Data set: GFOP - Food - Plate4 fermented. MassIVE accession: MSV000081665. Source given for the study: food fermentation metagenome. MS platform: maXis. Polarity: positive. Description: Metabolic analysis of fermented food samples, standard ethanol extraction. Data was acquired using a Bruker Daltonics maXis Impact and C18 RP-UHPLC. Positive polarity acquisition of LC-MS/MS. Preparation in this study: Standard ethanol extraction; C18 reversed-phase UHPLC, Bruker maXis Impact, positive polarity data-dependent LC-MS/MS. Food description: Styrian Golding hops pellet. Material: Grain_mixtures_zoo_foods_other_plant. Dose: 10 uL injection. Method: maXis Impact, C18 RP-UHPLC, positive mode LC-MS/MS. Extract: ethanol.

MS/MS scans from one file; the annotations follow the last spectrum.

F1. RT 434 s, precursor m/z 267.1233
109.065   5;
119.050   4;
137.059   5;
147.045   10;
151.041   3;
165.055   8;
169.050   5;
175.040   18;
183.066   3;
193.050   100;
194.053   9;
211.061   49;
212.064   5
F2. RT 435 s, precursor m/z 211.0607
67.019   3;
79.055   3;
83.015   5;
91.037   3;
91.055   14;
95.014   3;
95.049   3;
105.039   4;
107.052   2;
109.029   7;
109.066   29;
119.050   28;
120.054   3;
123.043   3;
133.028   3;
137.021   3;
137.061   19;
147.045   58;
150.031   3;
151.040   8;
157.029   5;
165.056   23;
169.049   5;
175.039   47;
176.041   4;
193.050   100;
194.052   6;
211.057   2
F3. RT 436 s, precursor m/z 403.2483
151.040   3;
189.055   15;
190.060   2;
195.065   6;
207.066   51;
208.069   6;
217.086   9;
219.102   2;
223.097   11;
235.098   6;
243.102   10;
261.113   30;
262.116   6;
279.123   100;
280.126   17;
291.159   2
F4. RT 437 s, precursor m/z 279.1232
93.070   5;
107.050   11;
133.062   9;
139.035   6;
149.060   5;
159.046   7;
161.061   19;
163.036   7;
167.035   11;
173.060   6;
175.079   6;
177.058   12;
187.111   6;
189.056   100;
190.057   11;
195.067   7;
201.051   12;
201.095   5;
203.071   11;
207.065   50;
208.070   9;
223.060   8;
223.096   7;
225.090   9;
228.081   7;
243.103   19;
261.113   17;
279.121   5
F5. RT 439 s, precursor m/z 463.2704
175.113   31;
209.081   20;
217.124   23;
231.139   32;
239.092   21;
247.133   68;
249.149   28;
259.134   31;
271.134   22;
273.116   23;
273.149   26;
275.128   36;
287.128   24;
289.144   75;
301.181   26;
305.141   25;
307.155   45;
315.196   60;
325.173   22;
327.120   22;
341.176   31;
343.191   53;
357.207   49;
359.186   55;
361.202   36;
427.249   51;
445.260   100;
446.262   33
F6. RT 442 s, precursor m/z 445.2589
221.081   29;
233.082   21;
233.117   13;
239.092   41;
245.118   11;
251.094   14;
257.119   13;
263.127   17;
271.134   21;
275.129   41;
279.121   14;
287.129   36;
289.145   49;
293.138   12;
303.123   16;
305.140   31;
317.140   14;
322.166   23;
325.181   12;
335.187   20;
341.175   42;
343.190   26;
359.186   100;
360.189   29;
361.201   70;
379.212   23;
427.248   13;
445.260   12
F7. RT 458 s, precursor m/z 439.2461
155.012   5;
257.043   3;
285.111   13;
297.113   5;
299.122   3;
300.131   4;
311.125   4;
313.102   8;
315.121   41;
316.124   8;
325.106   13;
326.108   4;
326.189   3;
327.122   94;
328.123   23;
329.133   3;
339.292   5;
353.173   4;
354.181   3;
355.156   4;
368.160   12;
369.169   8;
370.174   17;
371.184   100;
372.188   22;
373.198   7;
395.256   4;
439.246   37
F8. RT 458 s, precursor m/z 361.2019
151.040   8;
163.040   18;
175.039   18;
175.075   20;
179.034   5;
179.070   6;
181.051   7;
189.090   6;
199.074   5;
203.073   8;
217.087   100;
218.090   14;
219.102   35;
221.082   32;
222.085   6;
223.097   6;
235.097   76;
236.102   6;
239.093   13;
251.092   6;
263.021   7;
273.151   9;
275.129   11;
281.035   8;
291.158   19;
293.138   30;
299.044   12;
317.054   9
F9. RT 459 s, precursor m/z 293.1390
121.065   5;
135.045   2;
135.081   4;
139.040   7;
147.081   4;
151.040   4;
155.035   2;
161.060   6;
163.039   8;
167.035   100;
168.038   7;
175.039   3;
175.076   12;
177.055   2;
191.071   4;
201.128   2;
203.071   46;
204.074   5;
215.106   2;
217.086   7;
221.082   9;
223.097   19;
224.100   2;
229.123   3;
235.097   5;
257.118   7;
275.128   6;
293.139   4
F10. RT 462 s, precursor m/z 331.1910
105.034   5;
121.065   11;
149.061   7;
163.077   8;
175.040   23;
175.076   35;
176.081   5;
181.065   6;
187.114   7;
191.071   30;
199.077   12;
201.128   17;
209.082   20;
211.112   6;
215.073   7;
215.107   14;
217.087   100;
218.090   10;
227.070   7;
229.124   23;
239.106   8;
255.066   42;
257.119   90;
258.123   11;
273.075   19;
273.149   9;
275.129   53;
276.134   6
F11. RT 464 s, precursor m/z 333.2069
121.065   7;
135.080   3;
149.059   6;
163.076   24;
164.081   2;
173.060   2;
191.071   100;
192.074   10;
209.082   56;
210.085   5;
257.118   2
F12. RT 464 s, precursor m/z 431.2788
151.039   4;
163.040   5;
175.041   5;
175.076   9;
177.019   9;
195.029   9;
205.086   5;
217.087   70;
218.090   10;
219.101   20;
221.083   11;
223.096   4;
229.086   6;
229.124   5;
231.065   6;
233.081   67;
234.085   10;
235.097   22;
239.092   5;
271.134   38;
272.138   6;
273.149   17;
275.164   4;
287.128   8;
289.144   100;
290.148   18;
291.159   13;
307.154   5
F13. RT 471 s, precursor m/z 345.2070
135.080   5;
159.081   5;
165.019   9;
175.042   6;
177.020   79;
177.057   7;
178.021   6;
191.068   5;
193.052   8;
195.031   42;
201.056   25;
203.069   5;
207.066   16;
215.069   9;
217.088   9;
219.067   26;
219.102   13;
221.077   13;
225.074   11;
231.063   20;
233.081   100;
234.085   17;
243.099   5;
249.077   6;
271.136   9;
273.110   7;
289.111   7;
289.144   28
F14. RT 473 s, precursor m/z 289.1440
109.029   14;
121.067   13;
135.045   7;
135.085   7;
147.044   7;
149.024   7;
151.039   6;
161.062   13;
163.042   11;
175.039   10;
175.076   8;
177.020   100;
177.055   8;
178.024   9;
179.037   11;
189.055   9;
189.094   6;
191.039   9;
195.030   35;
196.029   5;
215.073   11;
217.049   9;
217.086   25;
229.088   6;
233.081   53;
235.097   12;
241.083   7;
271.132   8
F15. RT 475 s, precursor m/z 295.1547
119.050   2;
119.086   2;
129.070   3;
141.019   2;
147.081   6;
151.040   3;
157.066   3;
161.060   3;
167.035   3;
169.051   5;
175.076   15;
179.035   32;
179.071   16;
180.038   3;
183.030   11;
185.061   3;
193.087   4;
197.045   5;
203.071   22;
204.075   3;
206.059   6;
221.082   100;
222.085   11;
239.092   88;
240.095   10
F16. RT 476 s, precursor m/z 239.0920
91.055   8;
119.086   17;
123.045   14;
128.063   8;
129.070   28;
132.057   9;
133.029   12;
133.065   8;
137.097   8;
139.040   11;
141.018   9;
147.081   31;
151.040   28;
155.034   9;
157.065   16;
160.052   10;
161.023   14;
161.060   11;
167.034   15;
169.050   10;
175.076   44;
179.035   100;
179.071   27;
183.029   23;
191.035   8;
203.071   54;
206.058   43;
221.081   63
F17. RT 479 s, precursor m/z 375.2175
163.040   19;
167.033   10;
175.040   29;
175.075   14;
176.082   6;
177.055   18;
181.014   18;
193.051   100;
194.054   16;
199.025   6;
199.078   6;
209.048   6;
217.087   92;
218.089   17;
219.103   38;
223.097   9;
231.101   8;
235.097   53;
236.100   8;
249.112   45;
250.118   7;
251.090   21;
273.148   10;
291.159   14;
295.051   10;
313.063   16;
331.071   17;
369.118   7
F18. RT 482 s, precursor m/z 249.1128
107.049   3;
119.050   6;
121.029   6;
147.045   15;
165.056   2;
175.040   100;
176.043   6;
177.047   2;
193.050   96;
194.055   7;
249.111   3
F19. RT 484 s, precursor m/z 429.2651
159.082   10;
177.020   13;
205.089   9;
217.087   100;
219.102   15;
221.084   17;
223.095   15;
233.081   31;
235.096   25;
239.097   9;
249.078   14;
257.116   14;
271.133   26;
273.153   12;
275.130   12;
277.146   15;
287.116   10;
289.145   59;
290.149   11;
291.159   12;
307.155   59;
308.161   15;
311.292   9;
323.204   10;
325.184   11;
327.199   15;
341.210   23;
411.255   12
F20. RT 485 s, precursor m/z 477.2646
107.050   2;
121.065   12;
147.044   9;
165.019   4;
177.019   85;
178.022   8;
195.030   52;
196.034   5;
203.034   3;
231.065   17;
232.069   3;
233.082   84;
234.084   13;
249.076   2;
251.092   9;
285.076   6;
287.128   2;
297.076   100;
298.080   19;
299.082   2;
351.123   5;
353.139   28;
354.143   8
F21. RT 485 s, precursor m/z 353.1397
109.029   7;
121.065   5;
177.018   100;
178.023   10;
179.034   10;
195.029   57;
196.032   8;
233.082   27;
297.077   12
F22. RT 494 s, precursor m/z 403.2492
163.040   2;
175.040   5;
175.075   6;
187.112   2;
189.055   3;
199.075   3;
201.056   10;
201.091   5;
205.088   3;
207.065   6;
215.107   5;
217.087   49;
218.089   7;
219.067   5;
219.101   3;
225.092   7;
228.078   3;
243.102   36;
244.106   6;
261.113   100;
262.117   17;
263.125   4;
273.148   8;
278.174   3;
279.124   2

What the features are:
F1 (267.1233): Likely formula C14H18O5 ([M+H]+, ion C14H19O5+). (p = 0.98).
Annotated peaks: 109.065 C7H9O+ (C7H10O4 lost); 147.045 C9H7O2+ (C5H12O3 lost); 165.055 C9H9O3+ (C5H10O2 lost); 169.050 C8H9O4+ (C6H10O lost); 193.050 C10H9O4+ (C4H10O lost); 211.061 C10H11O5+ (C4H8 lost)
F2 (211.0607): Composition C10H11O5+; not identified further. Likely class: Organooxygen compounds. May be an in-source fragment of F1.
Annotated peaks: 91.055 C7H7+ (C3H4O5 lost); 109.029 C6H5O2+ (C4H6O3 lost); 109.066 C7H9O+ (C3H2O4 lost); 119.050 C8H7O+ (C2H4O4 lost); 137.061 C8H9O2+ (C2H2O3 lost); 147.045 C9H7O2+ (CH2O2 + H2O lost); 151.040 C8H7O3+ (C2H4O2 lost); 175.039 C10H7O3+ (2 H2O lost); 193.050 C10H9O4+ (H2O lost)
F3 (403.2483): Level 3: related to the [M+H]+ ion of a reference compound, CCC(C)C(=O)C1C(=O)C(C)=C2OC(C(C)(O)CCC=C(C)C)CC2(CC=C(C)C)C1=O, with -C3H6 (-42.0470 Da). 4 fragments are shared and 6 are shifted. That gives C24H34O5 ([M+H]+). The scaffold is a hypothesis.
Annotated peaks: 189.055 C11H9O3+; 207.066 C11H11O4+ (C13H24O lost); 217.086 C13H13O3+ (C11H22O2 lost); 223.097 C12H15O4+ (C12H20O lost); 235.098 C13H15O4+ (C11H20O lost); 261.113 C15H17O4+ (C9H18O lost); 279.123 C15H19O5+ (C9H16 lost)
F4 (279.1232): Composition C15H19O5+; not identified further. (p = 1.00) May be an in-source fragment of F3.
Annotated peaks: 93.070 C7H9+ (C8H10O5 lost); 107.050 C7H7O+ (C8H12O4 lost); 149.060 C9H9O2+ (C6H10O3 lost); 161.061 C10H9O2+ (C5H10O3 lost); 167.035 C8H7O4+ (C7H12O lost); 173.060 C11H9O2+ (C4H10O3 lost); 189.056 C11H9O3+ (C4H10O2 lost); 195.067 C10H11O4+ (C5H8O lost); 203.071 C12H11O3+ (C3H8O2 lost); 207.065 C11H11O4+ (C4H8O lost); 223.060 C11H11O5+ (C4H8 lost); 243.103 C15H15O3+ (2 H2O lost); 261.113 C15H17O4+ (H2O lost); 279.121 precursor
F5 (463.2704): Composition C26H39O7+; not identified further. (p = 1.00).
Annotated peaks: 175.113 C12H15O+; 209.081 C11H13O4+; 217.124 C14H17O2+; 231.139 C15H19O2+; 239.092 C12H15O5+; 247.133 C15H19O3+; 249.149 C15H21O3+; 259.134 C16H19O3+; 271.134 C17H19O3+ (C9H20O4 lost); 273.149 C17H21O3+ (C9H18O4 lost); 275.128 C16H19O4+ (C10H20O3 lost); 287.128 C17H19O4+ (C9H20O3 lost); 289.144 C17H21O4+ (C9H18O3 lost); 301.181 C19H25O3+ (C7H14O4 lost); 305.141 C17H21O5+ (C9H18O2 lost); 307.155 C17H23O5+ (C9H16O2 lost); 315.196 C20H27O3+ (C6H12O4 lost); 343.191 C21H27O4+ (C5H12O3 lost); 357.207 C22H29O4+ (C4H10O3 lost); 359.186 C21H27O5+ (C5H12O2 lost); 361.202 C21H29O5+ (C5H10O2 lost); 427.249 C26H35O5+ (2 H2O lost); 445.260 C26H37O6+ (H2O lost)
F6 (445.2589): Ion formula probably C26H37O6+. (p = 0.87).
Annotated peaks: 221.081 C12H13O4+; 233.082 C13H13O4+; 239.092 C12H15O5+; 245.118 C15H17O3+; 257.119 C16H17O3+ (C10H20O3 lost); 271.134 C17H19O3+ (C9H18O3 lost); 275.129 C16H19O4+ (C10H18O2 lost); 287.129 C17H19O4+ (C9H18O2 lost); 289.145 C17H21O4+ (C9H16O2 lost); 293.138 C16H21O5+ (C10H16O lost); 303.123 C17H19O5+ (C9H18O lost); 305.140 C17H21O5+ (C9H16O lost); 317.140 C18H21O5+ (C8H16O lost); 325.181 C21H25O3+ (C5H12O3 lost); 335.187 C19H27O5+ (C7H10O lost); 341.175 C21H25O4+ (C5H12O2 lost); 343.190 C21H27O4+ (C5H10O2 lost); 359.186 C21H27O5+ (C5H10O lost); 361.201 C21H29O5+ (C5H8O lost); 379.212 C21H31O6+ (C5H6 lost); 427.248 C26H35O5+ (H2O lost); 445.260 precursor
F7 (439.2461): Likely formula C25H36O5 ([M+Na]+, ion C25H36NaO5+). This ion alone may not settle the call. (p = 0.90).
Annotated peaks: 285.111 C15H18NaO4+ (C10H18O lost); 315.121 C16H20NaO5+ (C9H16 lost); 325.106 C17H18NaO5+ (C8H18 lost); 327.122 C17H20NaO5+ (C8H16 lost); 368.160 C20H25NaO5+•; 369.169 C20H26NaO5+ (C5H10 lost); 371.184 C20H28NaO5+ (C5H8 lost); 395.256 C24H36NaO3+ (CO2 lost); 439.246 precursor
F8 (361.2019): Likely formula C21H28O5 ([M+H]+, ion C21H29O5+).
Annotated peaks: 151.040 C8H7O3+; 163.040 C9H7O3+ (C12H22O2 lost); 175.039 C10H7O3+ (C11H22O2 lost); 175.075 C11H11O2+ (C10H18O3 lost); 179.070 C10H11O3+ (C11H18O2 lost); 181.051 C9H9O4+ (C12H20O lost); 217.087 C13H13O3+ (C8H16O2 lost); 219.102 C13H15O3+ (C8H14O2 lost); 221.082 C12H13O4+ (C9H16O lost); 223.097 C12H15O4+ (C9H14O lost); 235.097 C13H15O4+ (C8H14O lost); 239.093 C12H15O5+ (C9H14 lost); 251.092 C13H15O5+ (C8H14 lost); 273.151 C17H21O3+ (C4H8O2 lost); 275.129 C16H19O4+ (C5H10O lost); 293.138 C16H21O5+ (C5H8 lost)
F9 (293.1390): Composition C16H21O5+; not identified further. Co-elutes with F8, which gives this ion as a fragment: possibly formed in the source.
Annotated peaks: 121.065 C8H9O+ (C8H12O4 lost); 135.081 C9H11O+ (C7H10O4 lost); 139.040 C7H7O3+ (C9H14O2 lost); 161.060 C10H9O2+ (C6H12O3 lost); 163.039 C9H7O3+ (C7H14O2 lost); 167.035 C8H7O4+ (C8H14O lost); 175.076 C11H11O2+ (C5H10O3 lost); 191.071 C11H11O3+ (C5H10O2 lost); 203.071 C12H11O3+ (C4H10O2 lost); 217.086 C13H13O3+ (C3H8O2 lost); 221.082 C12H13O4+ (C4H8O lost); 223.097 C12H15O4+ (C4H6O lost); 235.097 C13H15O4+ (C3H6O lost); 257.118 C16H17O3+ (2 H2O lost); 275.128 C16H19O4+ (H2O lost); 293.139 precursor
F10 (331.1910): Likely formula C20H26O4 ([M+H]+, ion C20H27O4+). (p = 0.92).
Annotated peaks: 105.034 C7H5O+; 121.065 C8H9O+; 149.061 C9H9O2+ (C11H18O2 lost); 175.040 C10H7O3+ (C10H20O lost); 175.076 C11H11O2+ (C9H16O2 lost); 187.114 C13H15O+ (C7H12O3 lost); 191.071 C11H11O3+ (C9H16O lost); 199.077 C13H11O2+ (C7H16O2 lost); 201.128 C14H17O+ (C6H10O3 lost); 209.082 C11H13O4+ (C9H14 lost); 211.112 C15H15O+ (C5H12O3 lost); 215.107 C14H15O2+ (C6H12O2 lost); 217.087 C13H13O3+ (C7H14O lost); 229.124 C15H17O2+ (C5H10O2 lost); 257.119 C16H17O3+ (C4H10O lost); 273.149 C17H21O3+ (C3H6O lost); 275.129 C16H19O4+ (C4H8 lost)
F11 (333.2069): Likely formula C20H28O4 ([M+H]+, ion C20H29O4+). (p = 0.98).
Candidates for C20H28O4 [M+H]+, with the chance of each: CC(C)=CCC1Cc2c(cc(O)c(C(=O)C(C)C)c2O)OC1(C)C: 0.18; CCCc1cc(O)c(CC=C(C)CCC=C(C)C)c(O)c1C(=O)O: 0.04; CC(C)=CCCC(C)=CCc1c(O)cc(O)c(C(=O)C(C)C)c1O: 0.03; other: 0.75
Annotated peaks: 121.065 C8H9O+; 163.076 C10H11O2+ (C10H18O2 lost); 191.071 C11H11O3+ (C9H18O lost); 209.082 C11H13O4+ (C9H16 lost)
F12 (431.2788): Likely formula C26H38O5 ([M+H]+, ion C26H39O5+).
Annotated peaks: 151.039 C8H7O3+; 163.040 C9H7O3+; 175.041 C10H7O3+; 175.076 C11H11O2+; 177.019 C9H5O4+; 195.029 C9H7O5+; 217.087 C13H13O3+; 221.083 C12H13O4+; 229.086 C14H13O3+; 229.124 C15H17O2+; 231.065 C13H11O4+; 233.081 C13H13O4+ (C13H26O lost); 235.097 C13H15O4+ (C13H24O lost); 239.092 C12H15O5+ (C14H24 lost); 271.134 C17H19O3+ (C9H20O2 lost); 273.149 C17H21O3+ (C9H18O2 lost); 289.144 C17H21O4+ (C9H18O lost); 307.154 C17H23O5+ (C9H16 lost)
F13 (345.2070): Composition C21H29O4+; not identified further.
Annotated peaks: 159.081 C11H11O+ (C10H18O3 lost); 165.019 C8H5O4+ (C13H24 lost); 201.056 C12H9O3+ (C9H20O lost); 207.066 C11H11O4+ (C10H18 lost); 217.088 C13H13O3+ (C8H16O lost); 219.067 C12H11O4+ (C9H18 lost); 219.102 C13H15O3+ (C8H14O lost); 233.081 C13H13O4+ (C8H16 lost); 289.144 C17H21O4+ (C4H8 lost)
F14 (289.1440): Composition C17H21O4+; not identified further.
Candidates for C17H20O4 [M+H]+, with the chance of each: CC(C)=CCc1cc(C(=O)O)cc(C(=O)C=C(C)C)c1O: 0.22; CC(C)=CCc1cc(C(=O)O)cc2c1OC(C)(C)CC2=O: 0.15; other: 0.63
Annotated peaks: 109.029 C6H5O2+ (C11H16O2 lost); 135.045 C8H7O2+ (C9H14O2 lost); 147.044 C9H7O2+ (C8H14O2 lost); 149.024 C8H5O3+ (C9H16O lost); 175.039 C10H7O3+ (C7H14O lost); 175.076 C11H11O2+ (C6H10O2 lost); 177.020 C9H5O4+ (C8H16 lost); 177.055 C10H9O3+ (C7H12O lost); 217.086 C13H13O3+ (C4H8O lost); 229.088 C14H13O3+ (C3H8O lost); 233.081 C13H13O4+ (C4H8 lost); 235.097 C13H15O4+ (C4H6 lost)
F15 (295.1547): Likely formula C16H22O5 ([M+H]+, ion C16H23O5+).
Annotated peaks: 147.081 C10H11O+ (C6H12O4 lost); 169.051 C8H9O4+ (C8H14O lost); 175.076 C11H11O2+ (C5H12O3 lost); 179.035 C9H7O4+ (C7H16O lost); 179.071 C10H11O3+ (C6H12O2 lost); 183.030 C8H7O5+ (C8H16 lost); 197.045 C9H9O5+ (C7H14 lost); 221.082 C12H13O4+ (C4H10O lost); 239.092 C12H15O5+ (C4H8 lost)
F16 (239.0920): Composition C12H15O5+; not identified further. (p = 1.00) Possibly an in-source product of F15.
Annotated peaks: 91.055 C7H7+ (C5H8O5 lost); 119.086 C9H11+ (C3H4O5 lost); 123.045 C7H7O2+ (C5H8O3 lost); 129.070 C10H9+ (C2H6O5 lost); 133.029 C8H5O2+ (C4H10O3 lost); 133.065 C9H9O+ (C3H6O4 lost); 137.097 C9H13O+ (C3H2O4 lost); 139.040 C7H7O3+ (C5H8O2 lost); 141.018 C6H5O4+ (C6H10O lost); 147.081 C10H11O+ (C2H4O4 lost); 151.040 C8H7O3+ (C4H8O2 lost); 155.034 C7H7O4+ (C5H8O lost); 157.065 C11H9O+ (CH6O4 lost); 160.052 C10H8O2+•; 161.023 C9H5O3+ (C3H10O2 lost); 161.060 C10H9O2+ (C2H6O3 lost); 167.034 C8H7O4+ (C4H8O lost); 169.050 C8H9O4+ (C4H6O lost); 175.076 C11H11O2+ (CH2O2 + H2O lost); 179.035 C9H7O4+ (C3H8O lost); 179.071 C10H11O3+ (C2H4O2 lost); 183.029 C8H7O5+ (C4H8 lost); 191.035 C10H7O4+ (C2H8O lost); 203.071 C12H11O3+ (2 H2O lost); 206.058 C11H10O4+•; 221.081 C12H13O4+ (H2O lost)
F17 (375.2175): Composition C22H31O5+; not identified further. (p = 0.98).
Annotated peaks: 163.040 C9H7O3+; 175.040 C10H7O3+; 177.055 C10H9O3+ (C12H22O2 lost); 181.014 C8H5O5+ (C14H26 lost); 193.051 C10H9O4+ (C12H22O lost); 217.087 C13H13O3+ (C9H18O2 lost); 219.103 C13H15O3+ (C9H16O2 lost); 223.097 C12H15O4+ (C10H16O lost); 231.101 C14H15O3+ (C8H16O2 lost); 235.097 C13H15O4+ (C9H16O lost); 249.112 C14H17O4+ (C8H14O lost); 291.159 C17H23O4+ (C5H8O lost)
F18 (249.1128): Composition C14H17O4+; not identified further. (p = 1.00) Co-elutes with F17, which gives this ion as a fragment: possibly formed in the source.
Annotated peaks: 119.050 C8H7O+ (C6H10O3 lost); 121.029 C7H5O2+ (C7H12O2 lost); 147.045 C9H7O2+ (C5H10O2 lost); 175.040 C10H7O3+ (C4H10O lost); 193.050 C10H9O4+ (C4H8 lost); 249.111 precursor
F19 (429.2651): Composition C26H37O5+; not identified further. (p = 0.95).
Annotated peaks: 159.082 C11H11O+; 177.020 C9H5O4+; 217.087 C13H13O3+; 219.102 C13H15O3+; 233.081 C13H13O4+ (C13H24O lost); 271.133 C17H19O3+ (C9H18O2 lost); 275.130 C16H19O4+ (C10H18O lost); 289.145 C17H21O4+ (C9H16O lost); 307.155 C17H23O5+ (C9H14 lost); 323.204 C22H27O2+ (C4H10O3 lost); 327.199 C21H27O3+ (C5H10O2 lost); 411.255 C26H35O4+ (H2O lost)
F20 (477.2646): Likely formula C30H36O5 ([M+H]+, ion C30H37O5+). (p = 0.97).
Candidates for C30H36O5 [M+H]+, with the chance of each: CC(C)=CCC1=C(O)C(CC=C(C)C)(CC=C(C)C)C(=O)C2=C1OC(c1ccc(O)cc1)CC2=O: 0.14; CC(C)=CCCC(C)=CCc1c(O)c(CC=C(C)C)c(O)c2c1OC(c1ccc(O)cc1)CC2=O (in silico): 0.06; CC(C)=CCCC(C)=CCc1c(O)c(CC=C(C)C)c2c(c1O)C(=O)CC(c1ccc(O)cc1)O2 (in silico): 0.04; other: 0.76
Annotated peaks: 121.065 C8H9O+; 147.044 C9H7O2+; 177.019 C9H5O4+; 195.030 C9H7O5+; 231.065 C13H11O4+; 233.082 C13H13O4+; 251.092 C13H15O5+; 297.076 C17H13O5+ (C13H24 lost); 351.123 C21H19O5+ (C9H18 lost); 353.139 C21H21O5+ (C9H16 lost)
F21 (353.1397): Composition C21H21O5+; not identified further. Co-elutes with F20, which gives this ion as a fragment: possibly formed in the source.
Annotated peaks: 109.029 C6H5O2+; 121.065 C8H9O+; 177.018 C9H5O4+ (C12H16O lost); 179.034 C9H7O4+ (C12H14O lost); 195.029 C9H7O5+ (C12H14 lost); 233.082 C13H13O4+ (C8H8O lost); 297.077 C17H13O5+ (C4H8 lost)
F22 (403.2492): Likely formula C24H34O5 ([M+H]+, ion C24H35O5+).
Annotated peaks: 175.040 C10H7O3+; 175.075 C11H11O2+; 201.056 C12H9O3+; 201.091 C13H13O2+; 207.065 C11H11O4+ (C13H24O lost); 215.107 C14H15O2+ (C10H20O3 lost); 217.087 C13H13O3+ (C11H22O2 lost); 219.067 C12H11O4+ (C12H24O lost); 243.102 C15H15O3+ (C9H20O2 lost); 261.113 C15H17O4+ (C9H18O lost)
